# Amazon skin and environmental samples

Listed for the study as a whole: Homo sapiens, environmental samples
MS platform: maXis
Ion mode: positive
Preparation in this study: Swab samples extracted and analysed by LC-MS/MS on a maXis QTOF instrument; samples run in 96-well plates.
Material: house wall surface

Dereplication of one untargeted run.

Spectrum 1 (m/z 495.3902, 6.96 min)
moz = 495.389; int = 100; label = C26H55O8+ (precursor)
moz = 451.363; int = 5; label = C24H51O7+
moz = 328.209; int = 8
moz = 327.201; int = 27; label = C14H31O8+
moz = 301.273; int = 8; label = C18H37O3+
moz = 265.164; int = 5; label = C12H25O6+
moz = 257.246; int = 25; label = C16H33O2+
moz = 221.137; int = 21; label = C10H21O5+
moz = 213.221; int = 11; label = C14H29O+
moz = 178.116; int = 8
moz = 177.112; int = 31; label = C8H17O4+
moz = 169.195; int = 7; label = C12H25+
moz = 134.086; int = 11
moz = 133.086; int = 95; label = C6H13O3+
moz = 131.072; int = 7
moz = 127.149; int = 4; label = C9H19+
moz = 117.091; int = 10; label = C6H13O2+
moz = 113.132; int = 8; label = C8H17+
moz = 111.117; int = 8; label = C8H15+
moz = 99.117; int = 4; label = C7H15+
moz = 89.059; int = 51; label = C4H9O2+
moz = 85.101; int = 9; label = C6H13+
-> C26H55O8+; most likely C26H54O8 as [M+H]+. No structure assigned. Likely class: Organooxygen compounds.
Structure candidates for C26H54O8 [M+H]+, most likely first: 0.48 Dodecylheptaglycol, CCCCCCCCCCCCOCCOCCOCCOCCOCCOCCOCCO; 0.52 other

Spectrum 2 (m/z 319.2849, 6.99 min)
moz = 319.285; int = 29; label = C18H39O4+ (precursor)
moz = 299.742; int = 3
moz = 213.220; int = 3
moz = 169.197; int = 6
moz = 152.101; int = 4
moz = 151.097; int = 100; label = C6H15O4+
moz = 134.089; int = 4
moz = 133.086; int = 35
moz = 127.149; int = 3
moz = 113.134; int = 3
moz = 107.071; int = 6; label = C4H11O3+
moz = 100.118; int = 4
moz = 99.116; int = 10; label = C7H15+
moz = 97.101; int = 3; label = C7H13+
moz = 90.068; int = 4
moz = 89.060; int = 53
moz = 85.101; int = 11; label = C6H13+
-> Level 3: C18H38O4 | [M+H]+ | Triethylene Glycol Monododecyl Ether or isomer | CCCCCCCCCCCCOCCOCCOCCO Chain isomers are possible.

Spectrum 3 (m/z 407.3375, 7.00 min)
moz = 407.337; int = 100; label = C22H47O6+ (precursor)
moz = 391.317; int = 4
moz = 389.281; int = 5
moz = 363.312; int = 7
moz = 301.274; int = 6
moz = 257.246; int = 10
moz = 240.150; int = 7
moz = 239.150; int = 41; label = C10H23O6+
moz = 221.137; int = 4
moz = 213.221; int = 13
moz = 195.123; int = 10; label = C8H19O5+
moz = 178.115; int = 7
moz = 177.112; int = 17
moz = 169.194; int = 6; label = C12H25+
moz = 151.096; int = 10; label = C6H15O4+
moz = 134.087; int = 4
moz = 133.086; int = 60
moz = 117.092; int = 6; label = C6H13O2+
moz = 113.135; int = 6
moz = 90.062; int = 4
moz = 89.060; int = 44
moz = 85.102; int = 5; label = C6H13+
-> C22H46O6, [M+H]+: Laureth-5 or an isomer (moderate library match). CCCCCCCCCCCCOCCOCCOCCOCCOCCO Branching and double-bond position are not determined by this spectrum.

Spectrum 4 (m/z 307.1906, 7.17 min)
moz = 307.192; int = 8; label = C18H27O4+ (precursor)
moz = 305.136; int = 7
moz = 298.191; int = 7
moz = 291.255; int = 7
moz = 291.181; int = 7
moz = 290.155; int = 8
moz = 260.244; int = 6
moz = 248.140; int = 6
moz = 247.160; int = 8
moz = 239.086; int = 8
moz = 219.179; int = 9
moz = 219.101; int = 25; label = C13H15O3+
moz = 167.034; int = 14; label = C8H7O4+
moz = 151.102; int = 7
moz = 150.032; int = 7
moz = 149.023; int = 100; label = C8H5O3+
moz = 129.092; int = 7; label = C7H13O2+
moz = 123.115; int = 6
moz = 121.014; int = 8
moz = 99.119; int = 8
moz = 95.084; int = 12
moz = 81.070; int = 7; label = C6H9+
-> Composition C18H27O4+; not identified further. Likely class: Benzene and substituted derivatives.
Structure candidates for C18H26O4 [M+H]+, most likely first: 0.32 Dipentyl phthalate, CCCCCOC(=O)c1ccccc1C(=O)OCCCCC; 0.06 Monoisodecyl phthalate, CC(C)CCCCCCCOC(=O)c1ccccc1C(=O)O; 0.05 2-{[(6-ethyloctyl)oxy]carbonyl}benzoic acid, CCC(CC)CCCCCOC(=O)c1ccccc1C(=O)O; 0.04 Methyl nonyl phthalate, CCCCCCCCCOC(=O)c1ccccc1C(=O)OC; 0.04 2-O-(3-methylbutyl) 1-O-pentyl benzene-1,2-dicarboxylate, CCCCCOC(=O)c1ccccc1C(=O)OCCC(C)C; 0.49 other

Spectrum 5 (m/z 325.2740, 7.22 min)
moz = 309.279; int = 13
moz = 308.268; int = 22
moz = 307.264; int = 100; label = C20H35O2+
moz = 289.253; int = 10; label = C20H33O+
moz = 279.267; int = 8; label = C19H35O+
moz = 227.137; int = 8
moz = 181.127; int = 13
moz = 159.123; int = 7
moz = 153.129; int = 8
moz = 151.148; int = 10; label = C11H19+
moz = 151.119; int = 10
moz = 149.131; int = 9; label = C11H17+
moz = 147.115; int = 10
moz = 137.134; int = 13
moz = 135.116; int = 18; label = C10H15+
moz = 127.114; int = 13
moz = 123.119; int = 15
moz = 121.098; int = 11
moz = 111.117; int = 14; label = C8H15+
moz = 109.103; int = 8
moz = 98.108; int = 7
moz = 83.085; int = 11; label = C6H11+
-> Composition C20H37O3+; not identified further.
Structure candidates for C20H36O3 [M+H]+, most likely first: 0.13 CC(CCC1C(C)(O)CCC2C(C)(C)CCCC21C)CC(=O)O; 0.87 other

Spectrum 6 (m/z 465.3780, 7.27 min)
moz = 465.379; int = 100; label = C25H53O7+ (precursor)
moz = 463.420; int = 4
moz = 463.340; int = 6
moz = 463.302; int = 8
moz = 377.327; int = 6; label = C21H45O5+
moz = 315.288; int = 4; label = C19H39O3+
moz = 284.180; int = 6
moz = 283.174; int = 34; label = C12H27O7+
moz = 271.264; int = 16; label = C17H35O2+
moz = 239.150; int = 4; label = C10H23O6+
moz = 227.240; int = 6
moz = 221.141; int = 4
moz = 183.215; int = 9
moz = 177.114; int = 21
moz = 134.089; int = 5
moz = 133.086; int = 87
moz = 127.151; int = 7
moz = 117.089; int = 6
moz = 113.133; int = 10; label = C8H17+
moz = 107.073; int = 4
moz = 97.101; int = 5; label = C7H13+
moz = 89.060; int = 48
-> C25H53O7+; most likely C25H52O7 as [M+H]+. No structure assigned.
Structure candidates for C25H52O7 [M+H]+, most likely first: 0.34 CCCCCCCCCCCCCOCCOCCOCCOCCOCCOCCO; 0.13 CC(C)CCCCCCCCCCOCCOCCOCCOCCOCCOCCO; 0.53 other

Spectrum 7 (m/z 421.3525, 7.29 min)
moz = 421.353; int = 100; label = C23H49O6+ (precursor)
moz = 403.318; int = 4
moz = 377.328; int = 5; label = C21H45O5+
moz = 315.292; int = 5
moz = 271.266; int = 13
moz = 255.225; int = 4
moz = 251.050; int = 3
moz = 240.152; int = 7
moz = 239.151; int = 33; label = C10H23O6+
moz = 227.235; int = 4
moz = 195.120; int = 4
moz = 183.210; int = 7; label = C13H27+
moz = 177.113; int = 16
moz = 152.102; int = 4
moz = 151.098; int = 5
moz = 134.088; int = 6
moz = 133.086; int = 49
moz = 127.145; int = 5
moz = 113.132; int = 7; label = C8H17+
moz = 111.118; int = 6; label = C8H15+
moz = 90.062; int = 6
moz = 89.060; int = 34
-> C23H49O6+; most likely C23H48O6 as [M+H]+. No structure assigned. Likely class: Organooxygen compounds.
Structure candidates for C23H48O6 [M+H]+, most likely first: 0.46 2-[2-[2-[2-(2-tridecoxyethoxy)ethoxy]ethoxy]ethoxy]ethanol, CCCCCCCCCCCCCOCCOCCOCCOCCOCCO; 0.04 CC(C)CC(C)CC(C)CC(C)COCCOCCOCCOCCOCCO; 0.03 CC(C)CC(C)CCCC(C)CCOCCOCCOCCOCCOCCO; 0.47 other

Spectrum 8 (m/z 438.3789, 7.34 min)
moz = 438.376; int = 10; label = C23H52NO6+ (precursor)
moz = 423.355; int = 8
moz = 422.357; int = 25
moz = 421.352; int = 100; label = C23H49O6+
moz = 419.319; int = 5
moz = 377.325; int = 7; label = C21H45O5+
moz = 271.265; int = 6
moz = 240.149; int = 5
moz = 239.148; int = 22; label = C10H23O6+
moz = 221.145; int = 3
moz = 217.160; int = 3
moz = 177.114; int = 6
moz = 134.090; int = 4
moz = 133.086; int = 19
moz = 127.151; int = 3
moz = 123.112; int = 3
moz = 113.130; int = 3
moz = 99.121; int = 5
moz = 95.086; int = 4
moz = 89.060; int = 11
-> C23H52NO6+; most likely C23H48O6 as [M+NH4]+. No structure assigned.
Structure candidates for C23H48O6 [M+NH4]+, most likely first: 0.37 2-[2-[2-[2-(2-tridecoxyethoxy)ethoxy]ethoxy]ethoxy]ethanol, CCCCCCCCCCCCCOCCOCCOCCOCCOCCO; 0.03 CCCCCCCCCCC(C)COCCOCCOCCOCCOCCO (in silico); 0.60 other

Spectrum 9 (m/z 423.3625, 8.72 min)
moz = 423.362; int = 100; label = C30H47O+ (precursor)
moz = 328.274; int = 21
moz = 327.268; int = 55; label = C23H35O+
moz = 313.255; int = 12; label = C22H33O+
moz = 296.185; int = 9
moz = 245.228; int = 12
moz = 241.194; int = 17; label = C18H25+
moz = 219.173; int = 20
moz = 217.194; int = 18; label = C16H25+
moz = 205.197; int = 12
moz = 203.179; int = 11; label = C15H23+
moz = 203.145; int = 9
moz = 189.164; int = 10; label = C14H21+
moz = 175.148; int = 16; label = C13H19+
moz = 163.148; int = 12; label = C12H19+
moz = 161.133; int = 11; label = C12H17+
moz = 135.118; int = 10
moz = 123.119; int = 13
moz = 121.103; int = 17
moz = 109.100; int = 38; label = C8H13+
moz = 107.086; int = 9; label = C8H11+
moz = 95.086; int = 15; label = C7H11+
-> Composition C30H47O+; not identified further.

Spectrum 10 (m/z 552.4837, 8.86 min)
moz = 552.483; int = 100; label = C30H66NO7+ (precursor)
moz = 550.884; int = 3
moz = 550.628; int = 4
moz = 549.377; int = 2
moz = 537.461; int = 9
moz = 536.459; int = 34
moz = 535.458; int = 76; label = C30H63O7+
moz = 385.372; int = 3
moz = 341.344; int = 4
moz = 283.174; int = 12; label = C12H27O7+
moz = 197.225; int = 2
moz = 195.118; int = 2
moz = 178.116; int = 4
moz = 177.112; int = 12
moz = 134.090; int = 3
moz = 133.086; int = 27
moz = 127.146; int = 3
moz = 117.090; int = 2
moz = 111.118; int = 3
moz = 97.103; int = 3
moz = 89.060; int = 15
-> C30H66NO7+; most likely C30H62O7 as [M+NH4]+. No structure assigned.
Structure candidates for C30H62O7 [M+NH4]+, most likely first: 0.49 CCCCCCCCCCCCCCCCCCOCCOCCOCCOCCOCCOCCO; 0.51 other

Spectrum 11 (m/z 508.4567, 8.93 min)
moz = 508.454; int = 24; label = C28H62NO6+ (precursor)
moz = 506.869; int = 4
moz = 506.344; int = 4
moz = 505.393; int = 5
moz = 493.430; int = 5
moz = 492.433; int = 34
moz = 491.430; int = 100; label = C28H59O6+
moz = 469.382; int = 5
moz = 407.755; int = 4
moz = 267.158; int = 4
moz = 239.147; int = 15; label = C10H23O6+
moz = 195.123; int = 6; label = C8H19O5+
moz = 177.113; int = 6
moz = 151.096; int = 5; label = C6H15O4+
moz = 144.082; int = 5
moz = 142.946; int = 4
moz = 135.136; int = 4
moz = 135.109; int = 3
moz = 133.086; int = 22
moz = 127.146; int = 4
moz = 90.060; int = 3
moz = 89.060; int = 14
-> C28H62NO6+; most likely C28H58O6 as [M+NH4]+. No structure assigned. Likely class: Organooxygen compounds.
Structure candidates for C28H58O6 [M+NH4]+, most likely first: 0.44 2-[2-[2-[2-(2-octadecoxyethoxy)ethoxy]ethoxy]ethoxy]ethanol, CCCCCCCCCCCCCCCCCCOCCOCCOCCOCCOCCO; 0.56 other

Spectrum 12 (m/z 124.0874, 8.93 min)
moz = 124.087; int = 100; label = C6H10N3+ (precursor)
moz = 115.966; int = 2
moz = 105.952; int = 2
moz = 83.061; int = 4; label = C4H7N2+
-> Composition C6H10N3+; not identified further.
